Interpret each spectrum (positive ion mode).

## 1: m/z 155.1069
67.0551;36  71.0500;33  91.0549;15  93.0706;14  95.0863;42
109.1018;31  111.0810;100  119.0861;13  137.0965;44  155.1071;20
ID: C9H15O2+; most likely C9H14O2 as [M+H]+. No structure assigned. Retention time: 7.9 min.
Peaks:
155.1071 C9H15O2+ (precursor)
137.0965 C9H13O+ (loss of H2O)
119.0861 C9H11+ (loss of 2 H2O)
111.0810 C7H11O+ (loss of C2H4O)
109.1018 C8H13+ (loss of CH2O2)
95.0863 C7H11+ (loss of C2H4O2)
93.0706 C7H9+ (loss of C2H6O2)
91.0549 C7H7+ (loss of C2H8O2)
71.0500 C4H7O+ (loss of C5H8O)
67.0551 C5H7+ (loss of C4H8O2)

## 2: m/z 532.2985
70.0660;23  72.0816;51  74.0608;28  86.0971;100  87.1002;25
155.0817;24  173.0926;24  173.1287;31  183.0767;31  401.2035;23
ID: C23H42N5O9+; most likely C23H41N5O9 as [M+H]+. No structure assigned. Likely class: Carboxylic acids and derivatives. Retention time: 7.9 min.
Peaks:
183.0767 C8H11N2O3+
173.1287 C8H17N2O2+
173.0926 C7H13N2O3+
155.0817 C7H11N2O2+
86.0971 C5H12N+
74.0608 C3H8NO+
72.0816 C4H10N+
70.0660 C4H8N+

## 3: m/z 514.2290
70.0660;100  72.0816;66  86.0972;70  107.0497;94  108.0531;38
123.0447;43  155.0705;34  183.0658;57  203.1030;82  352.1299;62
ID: Ion formula C24H36NO11+; adduct and structure open. Retention time: 7.9 min.
Peaks:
183.0658 C9H11O4+
155.0705 C8H11O3+
123.0447 C7H7O2+
107.0497 C7H7O+

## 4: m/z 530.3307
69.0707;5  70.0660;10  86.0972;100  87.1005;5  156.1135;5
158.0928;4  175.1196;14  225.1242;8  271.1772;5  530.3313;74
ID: Ion formula C23H44N7O7+; adduct and structure open. Retention time: 8.0 min.
Peaks:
530.3313 C23H44N7O7+ (precursor)
271.1772 C12H23N4O3+
225.1242 C11H17N2O3+
175.1196 C6H15N4O2+
158.0928 C6H12N3O2+
156.1135 C7H14N3O+
86.0972 C5H12N+
70.0660 C4H8N+
69.0707 C5H9+

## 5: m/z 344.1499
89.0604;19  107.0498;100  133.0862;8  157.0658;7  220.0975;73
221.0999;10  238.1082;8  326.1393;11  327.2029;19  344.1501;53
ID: Ion formula C19H22NO5+; adduct and structure open. Retention time: 8.0 min.
Peaks:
344.1501 C19H22NO5+ (precursor)
238.1082 C12H16NO4+
220.0975 C12H14NO3+
157.0658 C11H9O+
107.0498 C7H7O+

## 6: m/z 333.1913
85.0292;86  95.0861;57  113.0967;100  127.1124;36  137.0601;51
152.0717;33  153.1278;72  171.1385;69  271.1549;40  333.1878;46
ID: Ion formula C16H29O7+; adduct and structure open. Retention time: 8.0 min.
Peaks:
271.1549 C14H23O5+ (loss of C2H6O2)
171.1385 C10H19O2+
153.1278 C10H17O+
137.0601 C8H9O2+
127.1124 C8H15O+
113.0967 C7H13O+
95.0861 C7H11+
85.0292 C4H5O2+

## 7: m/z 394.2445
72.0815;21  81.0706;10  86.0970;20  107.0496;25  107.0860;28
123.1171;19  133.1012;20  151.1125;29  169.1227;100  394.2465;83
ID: Ion formula C18H36NO8+; adduct and structure open. Retention time: 8.0 min.
Peaks:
394.2465 C18H36NO8+ (precursor)
169.1227 C10H17O2+
151.1125 C10H15O+
133.1012 C10H13+
123.1171 C9H15+
107.0860 C8H11+
107.0496 C7H7O+
81.0706 C6H9+

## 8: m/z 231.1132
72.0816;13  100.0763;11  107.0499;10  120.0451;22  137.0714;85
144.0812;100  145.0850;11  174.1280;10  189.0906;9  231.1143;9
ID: C13H15N2O2+; most likely C13H14N2O2 as [M+H]+. No structure assigned. Retention time: 8.0 min.
Peaks:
231.1143 C13H15N2O2+ (precursor)
144.0812 C10H10N+ (loss of C3H5NO2)
137.0714 C7H9N2O+ (loss of C6H6O)
120.0451 C7H6NO+
107.0499 C7H7O+
100.0763 C5H10NO+
72.0816 C4H10N+

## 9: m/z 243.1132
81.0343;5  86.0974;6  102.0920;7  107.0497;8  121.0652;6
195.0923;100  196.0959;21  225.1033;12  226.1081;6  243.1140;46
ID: C14H15N2O2+; most likely C14H14N2O2 as [M+H]+. No structure assigned. Retention time: 8.0 min.
Peaks:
243.1140 C14H15N2O2+ (precursor)
225.1033 C14H13N2O+ (loss of H2O)
195.0923 C13H11N2+ (loss of CH4O2)
121.0652 C8H9O+
107.0497 C7H7O+
81.0343 C5H5O+
Candidates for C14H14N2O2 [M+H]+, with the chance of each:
Fusarindole C, OCCC(O)c1nccc2c1[nH]c1ccccc12 45%
2-(10-hydroxyphenazin-5-yl)ethanol, OCCN1c2ccccc2N(O)c2ccccc21 13%
Cordysinin E, OCC(O)Cc1nccc2c1[nH]c1ccccc12 5%
something else 37%

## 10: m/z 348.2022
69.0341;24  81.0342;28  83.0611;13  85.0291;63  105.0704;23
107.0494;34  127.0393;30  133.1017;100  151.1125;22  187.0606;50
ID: C16H30NO7+; most likely C16H26O7 as [M+NH4]+. No structure assigned. Retention time: 8.1 min.
Peaks:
187.0606 C8H11O5+
151.1125 C10H15O+
133.1017 C10H13+
127.0393 C6H7O3+
107.0494 C7H7O+
105.0704 C8H9+
85.0291 C4H5O2+
81.0342 C5H5O+
69.0341 C4H5O+

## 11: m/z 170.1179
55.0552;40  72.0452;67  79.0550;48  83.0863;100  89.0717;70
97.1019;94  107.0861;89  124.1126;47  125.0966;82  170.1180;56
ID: Ion formula C9H16NO2+; adduct and structure open. Retention time: 8.1 min.
Peaks:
170.1180 C9H16NO2+ (precursor)
125.0966 C8H13O+ (loss of CH3NO)
124.1126 C8H14N+ (loss of CH2O2)
107.0861 C8H11+ (loss of CH5NO2)
97.1019 C7H13+ (loss of C2H3NO2)
83.0863 C6H11+ (loss of C3H5NO2)
79.0550 C6H7+ (loss of C3H9NO2)
72.0452 C3H6NO+ (loss of C6H10O)
55.0552 C4H7+

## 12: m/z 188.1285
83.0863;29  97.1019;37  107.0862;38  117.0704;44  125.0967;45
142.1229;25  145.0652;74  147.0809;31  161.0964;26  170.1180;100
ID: Ion formula C9H18NO3+; adduct and structure open. Retention time: 8.1 min.
Peaks:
170.1180 C9H16NO2+ (loss of H2O)
142.1229 C8H16NO+ (loss of CH2O2)
125.0967 C8H13O+ (loss of CH5NO2)
117.0704 C9H9+ (loss of H9NO3)
107.0862 C8H11+ (loss of CH7NO3)
97.1019 C7H13+ (loss of C2H5NO3)
83.0863 C6H11+

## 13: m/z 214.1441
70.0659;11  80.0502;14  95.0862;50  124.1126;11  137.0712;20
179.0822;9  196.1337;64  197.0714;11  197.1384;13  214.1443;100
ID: Ion formula C11H20NO3+; adduct and structure open. Retention time: 8.1 min.
Peaks:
214.1443 C11H20NO3+ (precursor)
196.1337 C11H18NO2+ (loss of H2O)
124.1126 C8H14N+ (loss of C3H6O3)
95.0862 C7H11+
80.0502 C5H6N+
70.0659 C4H8N+

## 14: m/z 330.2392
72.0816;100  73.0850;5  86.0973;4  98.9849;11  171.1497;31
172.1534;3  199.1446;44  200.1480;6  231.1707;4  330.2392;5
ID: C16H32N3O4+; most likely C16H31N3O4 as [M+H]+. No structure assigned. Retention time: 8.1 min.
Peaks:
330.2392 C16H32N3O4+ (precursor)
231.1707 C11H23N2O3+ (loss of C5H9NO)
199.1446 C10H19N2O2+
171.1497 C9H19N2O+
72.0816 C4H10N+
Candidates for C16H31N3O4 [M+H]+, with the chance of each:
Val-Val-Leu, CC(C)CC(NC(=O)C(NC(=O)C(N)C(C)C)C(C)C)C(=O)O 9%
Val-Val-Ile, CCC(C)C(NC(=O)C(NC(=O)C(N)C(C)C)C(C)C)C(=O)O 8%
something else 83%

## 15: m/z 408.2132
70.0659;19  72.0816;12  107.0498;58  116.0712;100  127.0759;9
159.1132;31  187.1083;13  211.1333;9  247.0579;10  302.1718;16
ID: C20H30N3O6+; most likely C20H29N3O6 as [M+H]+. No structure assigned. Retention time: 8.1 min.
Peaks:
302.1718 C13H24N3O5+
211.1333 C12H19O3+
187.1083 C8H15N2O3+
159.1132 C7H15N2O2+
127.0759 C7H11O2+
116.0712 C5H10NO2+
107.0498 C7H7O+
72.0816 C4H10N+
70.0659 C4H8N+

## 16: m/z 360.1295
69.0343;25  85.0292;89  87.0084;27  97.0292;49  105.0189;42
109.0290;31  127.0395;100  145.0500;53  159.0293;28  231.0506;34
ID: Ion formula C15H22NO9+; adduct and structure open. Retention time: 8.2 min.
Peaks:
231.0506 C9H11O7+
159.0293 C6H7O5+
145.0500 C6H9O4+
127.0395 C6H7O3+
109.0290 C6H5O2+
105.0189 C3H5O4+
97.0292 C5H5O2+
87.0084 C3H3O3+
85.0292 C4H5O2+
69.0343 C4H5O+

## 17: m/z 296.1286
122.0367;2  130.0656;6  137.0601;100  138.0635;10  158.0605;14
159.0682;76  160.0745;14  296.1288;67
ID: C18H18NO3+; most likely C18H17NO3 as [M+H]+. No structure assigned. Retention time: 8.2 min.
Peaks:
296.1288 C18H18NO3+ (precursor)
159.0682 C10H9NO+•
158.0605 C10H8NO+
137.0601 C8H9O2+
130.0656 C9H8N+

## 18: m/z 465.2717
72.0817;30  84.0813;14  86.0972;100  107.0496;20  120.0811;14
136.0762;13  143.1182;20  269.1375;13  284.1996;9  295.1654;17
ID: C23H37N4O6+; most likely C23H36N4O6 as [M+H]+. No structure assigned. Likely class: Polypeptides. Retention time: 8.2 min.
Peaks:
269.1375 C12H19N3O4+•
143.1182 C7H15N2O+
136.0762 C8H10NO+
120.0811 C8H10N+
107.0496 C7H7O+
86.0972 C5H12N+
84.0813 C5H10N+
72.0817 C4H10N+

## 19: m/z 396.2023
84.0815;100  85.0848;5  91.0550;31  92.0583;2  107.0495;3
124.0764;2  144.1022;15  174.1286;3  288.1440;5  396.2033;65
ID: Best ion formula, uncertain: C20H30NO7+. Retention time: 8.2 min.
Peaks:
396.2033 C20H30NO7+ (precursor)
144.1022 C7H14NO2+
91.0550 C7H7+
84.0815 C5H10N+

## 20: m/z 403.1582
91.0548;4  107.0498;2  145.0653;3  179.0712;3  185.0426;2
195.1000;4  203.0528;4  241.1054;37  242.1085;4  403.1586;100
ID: C16H28NaO10+; most likely C16H28O10 as [M+Na]+. No structure assigned. Retention time: 8.3 min.
Peaks:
403.1586 C16H28NaO10+ (precursor)
241.1054 C10H18NaO5+
203.0528 C6H12NaO6+
195.1000 C9H16NaO3+
185.0426 C6H10NaO5+
179.0712 C10H11O3+
145.0653 C10H9O+
107.0498 C7H7O+
91.0548 C7H7+

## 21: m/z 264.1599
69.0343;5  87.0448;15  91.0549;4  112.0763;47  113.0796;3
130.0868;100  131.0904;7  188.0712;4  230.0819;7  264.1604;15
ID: C15H22NO3+; most likely C15H21NO3 as [M+H]+. No structure assigned. Retention time: 8.3 min.
Peaks:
264.1604 C15H22NO3+ (precursor)
130.0868 C6H12NO2+
112.0763 C6H10NO+
87.0448 C4H7O2+
69.0343 C4H5O+

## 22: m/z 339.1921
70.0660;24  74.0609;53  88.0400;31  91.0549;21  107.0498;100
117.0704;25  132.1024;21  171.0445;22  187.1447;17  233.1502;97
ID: C17H27N2O5+; most likely C17H26N2O5 as [M+H]+. No structure assigned. Likely class: Carboxylic acids and derivatives. Retention time: 8.3 min.
Peaks:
233.1502 C10H21N2O4+
187.1447 C9H19N2O2+
171.0445 C11H7O2+
132.1024 C6H14NO2+
117.0704 C9H9+
107.0498 C7H7O+
91.0549 C7H7+
88.0400 C3H6NO2+
74.0609 C3H8NO+
70.0660 C4H8N+

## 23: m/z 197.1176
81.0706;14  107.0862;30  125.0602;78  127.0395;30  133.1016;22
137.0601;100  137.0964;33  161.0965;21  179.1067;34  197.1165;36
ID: Ion formula C11H17O3+; adduct and structure open. Retention time: 8.3 min.
Peaks:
197.1165 C11H17O3+ (precursor)
179.1067 C11H15O2+ (loss of H2O)
161.0965 C11H13O+ (loss of 2 H2O)
137.0964 C9H13O+ (loss of C2H4O2)
137.0601 C8H9O2+ (loss of C3H8O)
133.1016 C10H13+ (loss of CH2O2 + H2O)
127.0395 C6H7O3+ (loss of C5H10)
125.0602 C7H9O2+ (loss of C4H8O)
107.0862 C8H11+ (loss of C3H6O3)
81.0706 C6H9+

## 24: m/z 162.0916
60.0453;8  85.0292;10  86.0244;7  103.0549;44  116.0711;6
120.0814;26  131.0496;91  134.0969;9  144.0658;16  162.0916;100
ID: Ion formula C10H12NO+; adduct and structure open. Retention time: 8.3 min.
Peaks:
162.0916 C10H12NO+ (precursor)
134.0969 C9H12N+ (loss of CO)
131.0496 C9H7O+ (loss of CH5N)
120.0814 C8H10N+ (loss of C2H2O)
103.0549 C8H7+ (loss of C2H5NO)
60.0453 C2H6NO+

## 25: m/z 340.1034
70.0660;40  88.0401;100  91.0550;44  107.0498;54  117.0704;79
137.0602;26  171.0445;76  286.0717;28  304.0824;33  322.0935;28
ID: C15H18NO8+; most likely C15H17NO8 as [M+H]+. No structure assigned. Retention time: 8.4 min.
Peaks:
322.0935 C15H16NO7+ (loss of H2O)
304.0824 C15H14NO6+ (loss of 2 H2O)
286.0717 C15H12NO5+ (loss of 3 H2O)
171.0445 C11H7O2+
137.0602 C8H9O2+
117.0704 C9H9+
107.0498 C7H7O+
91.0550 C7H7+
88.0401 C3H6NO2+
70.0660 C4H8N+

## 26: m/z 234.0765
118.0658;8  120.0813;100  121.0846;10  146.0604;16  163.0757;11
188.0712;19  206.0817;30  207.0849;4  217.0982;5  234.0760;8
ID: Ion formula C12H12NO4+; adduct and structure open. Retention time: 8.4 min.
Peaks:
234.0760 C12H12NO4+ (precursor)
206.0817 C11H12NO3+ (loss of CO)
188.0712 C11H10NO2+ (loss of CH2O2)
163.0757 C10H11O2+ (loss of C2HNO2)
146.0604 C9H8NO+ (loss of C3H4O3)
120.0813 C8H10N+
118.0658 C8H8N+

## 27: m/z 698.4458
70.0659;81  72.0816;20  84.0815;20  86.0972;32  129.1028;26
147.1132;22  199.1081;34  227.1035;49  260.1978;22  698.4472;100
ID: C33H60N7O9+; most likely C33H59N7O9 as [M+H]+. No structure assigned. Retention time: 8.4 min.
Peaks:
698.4472 C33H60N7O9+ (precursor)
260.1978 C12H26N3O3+
227.1035 C10H15N2O4+
199.1081 C9H15N2O3+
147.1132 C6H15N2O2+
129.1028 C6H13N2O+
86.0972 C5H12N+
84.0815 C5H10N+
72.0816 C4H10N+
70.0659 C4H8N+

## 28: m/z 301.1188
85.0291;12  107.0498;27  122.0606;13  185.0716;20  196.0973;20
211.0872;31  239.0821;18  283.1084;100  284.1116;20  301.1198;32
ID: C16H17N2O4+; most likely C16H16N2O4 as [M+H]+. No structure assigned. Likely class: Harmala alkaloids. Retention time: 8.4 min.
Peaks:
301.1198 C16H17N2O4+ (precursor)
283.1084 C16H15N2O3+ (loss of H2O)
239.0821 C14H11N2O2+ (loss of C2H6O2)
211.0872 C13H11N2O+ (loss of C3H6O3)
196.0973 C10H14NO3+
185.0716 C11H9N2O+
122.0606 C7H8NO+
107.0498 C7H7O+
85.0291 C4H5O2+
Candidates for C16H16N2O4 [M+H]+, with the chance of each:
3,4,5-trihydroxy-1-(9H-pyrido[3,4-b]indol-1-yl)pentan-1-one, O=C(CC(O)C(O)CO)c1nccc2c1[nH]c1ccccc12 56%
3,4,5-trihydroxy-2-(9H-pyrido[3,4-b]indol-1-yl)pentanal, O=CC(c1nccc2c1[nH]c1ccccc12)C(O)C(O)CO 3%
something else 41%

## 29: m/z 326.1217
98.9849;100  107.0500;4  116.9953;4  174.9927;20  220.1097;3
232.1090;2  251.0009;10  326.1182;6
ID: C13H21NNaO7+; most likely C13H21NO7 as [M+Na]+. No structure assigned. Another ion of the same compound would help confirm this. Retention time: 8.4 min.

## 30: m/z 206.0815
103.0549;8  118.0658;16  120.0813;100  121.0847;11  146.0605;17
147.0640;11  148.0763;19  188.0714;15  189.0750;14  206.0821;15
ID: Ion formula C11H12NO3+; adduct and structure open. Co-elutes with scan 26, which gives this ion as a fragment: possibly formed in the source. Retention time: 8.4 min.
Peaks:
206.0821 C11H12NO3+ (precursor)
188.0714 C11H10NO2+ (loss of H2O)
148.0763 C9H10NO+ (loss of C2H2O2)
146.0605 C9H8NO+ (loss of C2H4O2)
120.0813 C8H10N+ (loss of C3H2O3)
118.0658 C8H8N+ (loss of C3H4O3)
103.0549 C8H7+

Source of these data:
Source: Cyrtopodium glutiniferum
MS platform: Q Exactive Plus
Preparation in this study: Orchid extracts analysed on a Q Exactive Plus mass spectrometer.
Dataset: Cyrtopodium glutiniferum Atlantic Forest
